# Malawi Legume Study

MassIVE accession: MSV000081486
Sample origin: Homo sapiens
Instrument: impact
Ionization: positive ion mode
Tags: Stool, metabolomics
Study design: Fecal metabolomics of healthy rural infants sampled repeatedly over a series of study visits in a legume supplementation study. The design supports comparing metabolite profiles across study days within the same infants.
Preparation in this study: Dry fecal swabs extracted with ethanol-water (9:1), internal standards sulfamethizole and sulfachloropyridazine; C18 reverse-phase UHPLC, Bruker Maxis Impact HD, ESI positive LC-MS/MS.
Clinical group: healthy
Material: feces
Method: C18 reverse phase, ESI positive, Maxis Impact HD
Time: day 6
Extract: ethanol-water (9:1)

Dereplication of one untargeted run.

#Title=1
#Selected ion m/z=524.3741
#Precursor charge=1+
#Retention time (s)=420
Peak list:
86.0975 | 6 (C5H12N+)
104.1082 | 26 (C5H14NO+)
125.0004 | 8 (C2H6O4P+)
166.0627 | 3
184.0753 | 89 (C5H15NO4P+)
185.0777 | 5
258.1127 | 3
341.3069 | 9 (C21H41O3+)
506.3632 | 4 (C26H53NO6P+ loss of H2O)
524.3763 | 100 (C26H55NO7P+ precursor)
Interpretation: LPC 18:0, C26H54NO7P, [M+H]+; lysophosphatidylcholine by its class-specific fragments. The spectrum gives chain length, not branching or attachment site.

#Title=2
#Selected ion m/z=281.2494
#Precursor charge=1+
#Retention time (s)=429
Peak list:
83.0862 | 57 (C6H11+)
95.0870 | 42 (C7H11+)
97.1019 | 87 (C7H13+)
111.1175 | 78 (C8H15+)
125.1348 | 53
133.1010 | 34 (C10H13+)
163.1513 | 37
179.1426 | 34
245.2295 | 94 (C18H29+ loss of 2 H2O)
263.2373 | 100 (C18H31O+ loss of H2O)
Interpretation: Composition C18H33O2+; not identified further. (p = 1.00)

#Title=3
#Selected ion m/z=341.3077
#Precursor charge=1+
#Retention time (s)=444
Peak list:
81.0707 | 70 (C6H9+)
83.0862 | 90 (C6H11+)
95.0866 | 100 (C7H11+)
97.1013 | 44 (C7H13+)
109.1041 | 83
111.1179 | 43 (C8H15+)
123.1179 | 62 (C9H15+)
263.2747 | 29 (C19H35+ loss of C2H6O3)
281.2867 | 27 (C19H37O+ loss of C2H4O2)
339.2883 | 37
Interpretation: Composition C21H41O3+; not identified further. (p = 0.98)

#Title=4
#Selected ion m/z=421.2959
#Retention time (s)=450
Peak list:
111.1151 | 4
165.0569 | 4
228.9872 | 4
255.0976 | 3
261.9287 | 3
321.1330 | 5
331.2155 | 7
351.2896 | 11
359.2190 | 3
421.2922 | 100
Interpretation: No confident match or formula.

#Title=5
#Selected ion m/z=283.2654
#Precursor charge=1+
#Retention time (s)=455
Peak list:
83.0865 | 60 (C6H11+)
85.1019 | 42 (C6H13+)
121.1020 | 52 (C9H13+)
135.1177 | 54 (C10H15+)
139.1127 | 46 (C9H15O+)
149.1339 | 61 (C11H17+)
177.1637 | 52
181.1592 | 43 (C12H21O+)
247.2457 | 100 (C18H31+ loss of 2 H2O)
265.2504 | 87
Interpretation: Composition C18H35O2+; not identified further. (p = 1.00)

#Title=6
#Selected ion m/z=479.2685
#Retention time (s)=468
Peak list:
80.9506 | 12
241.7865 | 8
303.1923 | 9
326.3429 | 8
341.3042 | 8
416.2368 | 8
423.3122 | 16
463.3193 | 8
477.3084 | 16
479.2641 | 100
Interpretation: Unknown.

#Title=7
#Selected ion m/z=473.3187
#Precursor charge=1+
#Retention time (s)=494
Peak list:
200.9647 | 5
249.0682 | 47 (C13H14O3P+)
305.1317 | 30 (C17H22O3P+)
306.1398 | 8
361.1927 | 100 (C21H30O3P+)
362.1957 | 23
417.2579 | 66 (C25H38O3P+ loss of C4H8)
418.2568 | 13
471.3416 | 9
473.3177 | 42 (C29H46O3P+ precursor)
Interpretation: Likely formula C29H45O3P ([M+H]+, ion C29H46O3P+). Class: Benzene and substituted derivatives. (p = 0.91).
Structure candidates for C29H45O3P [M+H]+, most likely first: CC(C)(C)c1ccc(OP(C)(=O)Oc2ccc(C(C)(C)C)cc2C(C)(C)C)c(C(C)(C)C)c1 (25%) | bis(2,4-ditert-butylphenyl) methyl phosphite, COP(Oc1ccc(C(C)(C)C)cc1C(C)(C)C)Oc1ccc(C(C)(C)C)cc1C(C)(C)C (14%) | Cc1cc(C(C)(C)C)c(OP(O)Oc2ccc(C(C)(C)C)cc2C(C)(C)C)c(C(C)(C)C)c1 (11%) | other (50%)

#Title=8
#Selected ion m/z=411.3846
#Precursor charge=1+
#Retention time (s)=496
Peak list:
99.1181 | 7 (C7H15+)
109.1009 | 100 (C8H13+)
110.1060 | 14
127.1162 | 44
133.0762 | 7
184.8920 | 7
345.2303 | 8
393.3767 | 10 (C26H49O2+ loss of H2O)
409.2702 | 7
409.3481 | 12
Interpretation: Composition C26H51O3+; not identified further. (p = 0.91)

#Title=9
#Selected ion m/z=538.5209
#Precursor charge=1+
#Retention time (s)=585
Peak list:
252.2701 | 6 (C17H34N+)
264.2383 | 12
264.2691 | 100 (C18H34N+)
265.2720 | 12
282.2807 | 23 (C18H36NO+)
283.2840 | 8
502.5029 | 7 (C34H64NO+ loss of 2 H2O)
520.5102 | 59 (C34H66NO2+ loss of H2O)
521.5108 | 25
522.5150 | 7
Interpretation: Level 3: Cer 18:1;O2/16:0 | C34H67NO3 | [M+H]+.

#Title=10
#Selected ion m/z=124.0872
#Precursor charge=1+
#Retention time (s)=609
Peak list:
82.0512 | 1
83.0611 | 3 (C4H7N2+ loss of C2H3N)
107.0647 | 1
124.0873 | 100 (C6H10N3+ precursor)
Interpretation: Composition C6H10N3+; not identified further. (p = 0.99)
